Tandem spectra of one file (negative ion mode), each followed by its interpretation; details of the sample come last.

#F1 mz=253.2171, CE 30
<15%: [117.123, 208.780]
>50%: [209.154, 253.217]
The ion is C16H29O2-. May be an in-source fragment. tR 13.1 min.

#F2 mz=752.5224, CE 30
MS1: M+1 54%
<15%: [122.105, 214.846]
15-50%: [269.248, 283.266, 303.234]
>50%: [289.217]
Fragment formulas: 303.234 C20H31O2-, 289.217 C19H29O2-, 269.248 C17H33O2-. C42H75NO8P-; most likely C42H76NO8P as [M-H]-. No structure assigned. Likely class: Glycerophospholipids. tR 13.1 min.

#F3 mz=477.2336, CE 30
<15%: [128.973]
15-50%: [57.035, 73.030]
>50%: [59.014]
Fragment formulas: 59.014 C2H3O2-, 57.035 C3H5O-. The ion is C22H37O11-. tR 13.1 min.

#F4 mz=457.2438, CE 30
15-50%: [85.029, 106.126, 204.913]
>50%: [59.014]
Fragments: 85.029 C4H5O2-, 59.014 C2H3O2-. The ion is C23H37O9-. tR 13.1 min.

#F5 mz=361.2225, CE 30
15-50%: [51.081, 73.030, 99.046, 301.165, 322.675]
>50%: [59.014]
Fragments: 301.165 C15H25O6-, 99.046 C5H7O2-, 73.030 C3H5O2-, 59.014 C2H3O2-. The ion is C18H33O7-. tR 13.1 min.

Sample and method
Organism: Caenorhabditis elegans
Instrument: Thermo Orbitrap ID-X Tribrid
Preparation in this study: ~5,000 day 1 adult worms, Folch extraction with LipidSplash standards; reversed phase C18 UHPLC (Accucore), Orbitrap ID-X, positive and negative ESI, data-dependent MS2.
Method: negative mode lipidomics, C18
Material: whole worms (day 1 adults)
Genotype: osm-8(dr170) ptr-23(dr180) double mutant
Medium: NGM plates with OP50, 51 mM NaCl
Time: day 1 adult
Project: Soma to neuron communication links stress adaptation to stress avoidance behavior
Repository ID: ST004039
